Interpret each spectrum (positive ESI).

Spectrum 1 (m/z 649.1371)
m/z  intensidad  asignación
101.0730  1
135.8178  2
315.1237  2
331.0993  12  C12H20NaO9+
341.0276  2
347.0944  43  C12H20NaO10+
347.1348  3
582.4120  2
649.1367  100  C27H30NaO17+ precursor
Annotation: Likely formula C27H30O17 ([M+Na]+, ion C27H30NaO17+). Likely class: Flavonoids. tR 4.1 min.

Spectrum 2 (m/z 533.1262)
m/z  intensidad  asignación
64.9676  2
76.9477  3
98.9905  2
164.8140  2
185.0414  5  C6H10NaO5+
203.0776  3
228.8206  3
353.0620  32  C17H14NaO7+
371.0730  71  C17H16NaO8+
371.3792  3
515.1150  11  C23H24NaO12+ (loss of H2O)
533.1261  100  C23H26NaO13+ precursor
Annotation: Likely formula C23H26O13 ([M+Na]+, ion C23H26NaO13+). tR 4.2 min.

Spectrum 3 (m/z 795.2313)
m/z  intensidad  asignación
185.0418  24  C6H10NaO5+
247.0573  12  C11H12NaO5+
409.1100  100  C17H22NaO10+
Annotation: Composition C34H44NaO20+; not identified further. tR 3.9 min.

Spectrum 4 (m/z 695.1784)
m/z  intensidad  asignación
353.0617  17
371.0738  17  C17H16NaO8+
515.1172  16
533.1259  100  C23H26NaO13+
695.1782  61  C29H36NaO18+ precursor
Annotation: Likely formula C29H36O18 ([M+Na]+, ion C29H36NaO18+). tR 3.7 min.

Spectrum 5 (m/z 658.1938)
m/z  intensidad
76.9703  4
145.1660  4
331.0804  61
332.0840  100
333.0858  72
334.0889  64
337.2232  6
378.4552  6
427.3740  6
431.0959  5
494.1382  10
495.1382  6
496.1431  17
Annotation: Not annotated. tR 2.3 min.

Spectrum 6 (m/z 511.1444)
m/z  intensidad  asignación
139.0390  3
181.0493  100  C9H9O4+
195.0288  5  C9H7O5+
223.0599  78  C11H11O5+
247.0595  3
289.0704  8  C15H13O6+
331.0802  12  C17H15O7+
349.0914  33  C17H17O8+
Annotation: Composition C23H27O13+; not identified further. tR 2.4 min.

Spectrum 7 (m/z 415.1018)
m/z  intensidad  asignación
121.0283  13  C7H5O2+
205.0503  4
219.0290  7  C11H7O5+
261.0387  4  C13H9O6+
271.0605  5  C15H11O5+
279.0496  7  C13H11O7+
283.0604  27  C16H11O5+
295.0596  100  C17H11O5+
307.0600  5  C18H11O5+
309.0769  4
323.0916  4  C19H15O5+ (loss of C2H4O4)
337.0698  31  C19H13O6+ (loss of C2H6O3)
349.0712  5  C20H13O6+ (loss of CH6O3)
367.0803  4  C20H15O7+ (loss of CH4O2)
379.0818  5  C21H15O7+ (loss of 2 H2O)
397.0912  8  C21H17O8+ (loss of H2O)
415.1015  26  C21H19O9+ precursor
Annotation: Composition C21H19O9+; not identified further. tR 4.0 min.

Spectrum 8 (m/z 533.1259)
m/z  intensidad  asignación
67.9832  5
79.9886  6
222.2675  7
353.0624  100  C17H14NaO7+
371.0723  32
515.1158  63  C23H24NaO12+ (loss of H2O)
533.1259  92  C23H26NaO13+ precursor
Annotation: Likely formula C23H26O13 ([M+Na]+, ion C23H26NaO13+). tR 3.8 min.

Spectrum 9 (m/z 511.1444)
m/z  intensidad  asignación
139.0396  4  C7H7O3+
181.0493  100  C9H9O4+
195.0297  7  C9H7O5+
223.0597  78  C11H11O5+
247.0605  3
289.0708  7  C15H13O6+
331.0795  15
349.0911  29  C17H17O8+
Annotation: Likely formula C23H26O13 ([M+H]+, ion C23H27O13+). tR 1.9 min.
Structure candidates for C23H26O13 [M+H]+, most likely first: 10% COc1cc(C(=O)C(=Cc2c(O)cc(O)cc2O)OC2OC(CO)C(O)C(O)C2O)cc(OC)c1O; 90% other

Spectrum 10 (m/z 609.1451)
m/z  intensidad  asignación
271.0596  100  C15H11O5+
429.0535  4
433.1123  15  C21H21O10+
447.0919  17  C21H19O11+
609.1382  4  C27H29O16+ precursor
Annotation: Likely formula C27H28O16 ([M+H]+, ion C27H29O16+). tR 4.0 min.
Structure candidates for C27H28O16 [M+H]+, most likely first: 10% O=C(O)C1OC(Oc2cc(O)c3c(=O)cc(-c4ccc(OC5OC(CO)C(O)C(O)C5O)cc4)oc3c2)C(O)C(O)C1O (in silico); 6% O=C(O)C1OC(Oc2ccc(-c3cc(=O)c4c(O)cc(OC5OC(CO)C(O)C(O)C5O)cc4o3)cc2)C(O)C(O)C1O (in silico); 84% other

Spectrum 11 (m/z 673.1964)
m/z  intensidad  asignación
181.0494  53  C9H9O4+
223.0598  100  C11H11O5+
247.0601  4
289.0696  8  C15H13O6+
331.0802  17  C17H15O7+
349.0478  3
349.0910  60  C17H17O8+
Annotation: Composition C29H37O18+; not identified further. tR 2.4 min.

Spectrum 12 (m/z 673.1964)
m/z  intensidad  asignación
127.0389  4  C6H7O3+
181.0493  59  C9H9O4+
223.0598  100  C11H11O5+
289.0701  10  C15H13O6+
331.0806  19  C17H15O7+
349.0913  54  C17H17O8+
Annotation: Composition C29H37O18+; not identified further. tR 1.9 min.

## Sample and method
Source: Thunbergia battiscombei
Mass spectrometer: Orbitrap Fusion
Setting: botanical garden, adult live plants
Material: flower
Project: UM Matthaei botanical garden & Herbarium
